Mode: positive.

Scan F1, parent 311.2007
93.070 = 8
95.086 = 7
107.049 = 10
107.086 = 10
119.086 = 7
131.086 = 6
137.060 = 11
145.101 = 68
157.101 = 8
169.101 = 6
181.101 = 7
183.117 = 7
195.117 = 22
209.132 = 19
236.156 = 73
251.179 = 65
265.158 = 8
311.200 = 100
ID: The ion is C21H27O2+. Retention time: 5.1 min.
Annotated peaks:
93.070: C7H9+
95.086: C7H11+
107.049: C7H7O+
107.086: C8H11+
119.086: C9H11+ (loss of C12H16O2)
137.060: C8H9O2+ (loss of C13H18)
169.101: C13H13+ (loss of C8H14O2)
181.101: C14H13+ (loss of C7H14O2)
183.117: C14H15+ (loss of C7H12O2)
195.117: C15H15+ (loss of C6H12O2)
209.132: C16H17+ (loss of C5H10O2)
236.156: C18H20+•
251.179: C19H23+ (loss of C2H4O2)
265.158: C19H21O+ (loss of C2H6O)
311.200: C21H27O2+ precursor
Possible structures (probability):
0.19 Methyl 7,15-dihydroxydehydroabietate, COC(=O)C1(C)CCCC2(C)c3ccc(C(C)(C)O)cc3C(O)CC12 as [M+H-2H2O]+
0.17 COC(=O)C1(C)CCCC2(C)C1=CC(O)c1cc(C(C)C)ccc12 as [M+H-H2O]+
0.64 none of these

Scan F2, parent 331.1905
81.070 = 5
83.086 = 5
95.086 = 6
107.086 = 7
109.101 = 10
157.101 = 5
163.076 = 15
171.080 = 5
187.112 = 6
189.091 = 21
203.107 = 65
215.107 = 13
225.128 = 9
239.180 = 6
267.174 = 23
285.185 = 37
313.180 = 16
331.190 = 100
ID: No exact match. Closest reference: 7-hydroxy-1,4a-dimethyl-9-oxo-7-propan-2-yl-2,3,4,4b,5,6,10,10a-octahydrophenanthrene-1-carboxylic acid, CC(C)C1(O)C=C2C(=O)CC3C(C)(C(=O)O)CCCC3(C)C2CC1 ([M+H-H2O]+ 317.2111), shifted by +13.9793 (+O -H2). Ion formula C20H27O4+. Treat the relationship as a lead only. Retention time: 5.2 min.
Annotated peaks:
81.070: C6H9+
95.086: C7H11+
107.086: C8H11+
109.101: C8H13+
163.076: C10H11O2+ (loss of C10H16O2)
187.112: C13H15O+ (loss of C7H12O3)
189.091: C12H13O2+ (loss of C8H14O2)
203.107: C13H15O2+ (loss of C7H12O2)
215.107: C14H15O2+ (loss of C6H12O2)
225.128: C16H17O+ (loss of C4H10O3)
267.174: C19H23O+ (loss of CH2O2 + H2O)
285.185: C19H25O2+ (loss of CH2O2)
313.180: C20H25O3+ (loss of H2O)
331.190: C20H27O4+ precursor

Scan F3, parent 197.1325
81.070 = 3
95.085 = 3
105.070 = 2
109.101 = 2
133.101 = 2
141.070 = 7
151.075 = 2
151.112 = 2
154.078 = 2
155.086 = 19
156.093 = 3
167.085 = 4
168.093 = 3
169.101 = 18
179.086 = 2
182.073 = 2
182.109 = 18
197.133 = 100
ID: The ion is C15H17+. Retention time: 5.3 min.
Annotated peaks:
81.070: C6H9+ (loss of C9H8)
95.085: C7H11+ (loss of C8H6)
105.070: C8H9+ (loss of C7H8)
109.101: C8H13+ (loss of C7H4)
141.070: C11H9+ (loss of C4H8)
154.078: C12H10+•
155.086: C12H11+ (loss of C3H6)
156.093: C12H12+•
167.085: C13H11+ (loss of C2H6)
168.093: C13H12+•
169.101: C13H13+ (loss of C2H4)
182.109: C14H14+•
197.133: C15H17+ precursor

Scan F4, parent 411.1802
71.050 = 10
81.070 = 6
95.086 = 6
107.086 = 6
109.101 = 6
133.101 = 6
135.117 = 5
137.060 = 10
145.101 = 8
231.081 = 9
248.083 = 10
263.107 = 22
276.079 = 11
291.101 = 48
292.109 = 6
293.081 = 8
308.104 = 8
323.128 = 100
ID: The ion is C24H27O6+. Retention time: 5.4 min.
Annotated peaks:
71.050: C4H7O+
81.070: C6H9+
95.086: C7H11+
107.086: C8H11+
109.101: C8H13+
137.060: C8H9O2+
231.081: C17H11O+ (loss of C7H16O5)
263.107: C18H15O2+ (loss of C6H12O4)
276.079: C18H12O3+•
291.101: C19H15O3+ (loss of C5H12O3)
293.081: C18H13O4+ (loss of C6H14O2)
323.128: C20H19O4+ (loss of C4H8O2)

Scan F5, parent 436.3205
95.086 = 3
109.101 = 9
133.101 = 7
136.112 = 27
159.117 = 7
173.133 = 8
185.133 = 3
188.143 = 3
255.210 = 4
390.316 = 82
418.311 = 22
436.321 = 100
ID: The ion is C29H42NO2+. Retention time: 5.6 min.
Annotated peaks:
109.101: C8H13+
136.112: C9H14N+
255.210: C19H27+ (loss of C10H15NO2)
390.316: C28H40N+ (loss of CH2O2)
418.311: C29H40NO+ (loss of H2O)
436.321: C29H42NO2+ precursor

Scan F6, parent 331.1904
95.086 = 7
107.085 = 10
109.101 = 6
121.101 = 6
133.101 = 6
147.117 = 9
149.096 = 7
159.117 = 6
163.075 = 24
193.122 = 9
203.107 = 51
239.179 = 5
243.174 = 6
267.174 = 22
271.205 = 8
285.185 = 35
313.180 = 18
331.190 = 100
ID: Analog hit: 7-hydroxy-1,4a-dimethyl-9-oxo-7-propan-2-yl-2,3,4,4b,5,6,10,10a-octahydrophenanthrene-1-carboxylic acid | CC(C)C1(O)C=C2C(=O)CC3C(C)(C(=O)O)CCCC3(C)C2CC1 | [M+H-H2O]+ | delta +13.9793 | +O -H2. Ion formula C20H27O4+. Treat the relationship as a lead only. Retention time: 5.9 min.
Annotated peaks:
95.086: C7H11+
107.085: C8H11+
109.101: C8H13+
149.096: C10H13O+ (loss of C10H14O3)
163.075: C10H11O2+ (loss of C10H16O2)
203.107: C13H15O2+ (loss of C7H12O2)
243.174: C17H23O+ (loss of C3H4O3)
267.174: C19H23O+ (loss of CH2O2 + H2O)
285.185: C19H25O2+ (loss of CH2O2)
313.180: C20H25O3+ (loss of H2O)
331.190: C20H27O4+ precursor

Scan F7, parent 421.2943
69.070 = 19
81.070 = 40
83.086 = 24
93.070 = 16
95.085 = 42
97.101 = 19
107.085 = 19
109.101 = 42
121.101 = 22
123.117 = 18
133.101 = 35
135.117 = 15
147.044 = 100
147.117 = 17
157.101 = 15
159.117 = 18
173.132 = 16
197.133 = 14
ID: Ion C25H41O5+, likely [M+H]+ of C25H40O5; structure open. Retention time: 5.9 min.
Annotated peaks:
69.070: C5H9+
81.070: C6H9+
83.086: C6H11+
93.070: C7H9+
95.085: C7H11+
97.101: C7H13+
107.085: C8H11+
109.101: C8H13+
123.117: C9H15+
147.044: C9H7O2+
197.133: C15H17+

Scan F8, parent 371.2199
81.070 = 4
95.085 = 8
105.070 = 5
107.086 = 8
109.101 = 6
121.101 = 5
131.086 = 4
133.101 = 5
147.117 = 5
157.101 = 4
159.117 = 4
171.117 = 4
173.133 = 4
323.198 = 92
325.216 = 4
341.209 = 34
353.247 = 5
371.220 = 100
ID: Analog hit: 6-acetyloxy-7-ethenyl-1,4a,7-trimethyl-3,4,4b,5,6,8,10,10a-octahydro-2H-phenanthrene-1-carboxylic acid | C=CC1(C)CC2=CCC3C(C)(C(=O)O)CCCC3(C)C2CC1OC(C)=O | [M+Na]+ | delta -12.0000 | -C. Likely C21H32O4, observed as [M+Na]+. Treat the relationship as a lead only. Retention time: 6.0 min.
Annotated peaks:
81.070: C6H9+
95.085: C7H11+
105.070: C8H9+
107.086: C8H11+
109.101: C8H13+
323.198: C20H28NaO2+ (loss of CH4O2)
341.209: C20H30NaO3+ (loss of CH2O)
371.220: C21H32NaO4+ precursor

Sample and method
Source given for the study: environmental samples
Instrument: Q Exactive
Study design: Environmental samples from many habitats (soil, sediment, water, plants, animals) contributed to the Earth Microbiome Project were profiled by untargeted LC-MS/MS. The design is a cross-habitat survey without a single intervention; blanks and QC mixes are included.
Run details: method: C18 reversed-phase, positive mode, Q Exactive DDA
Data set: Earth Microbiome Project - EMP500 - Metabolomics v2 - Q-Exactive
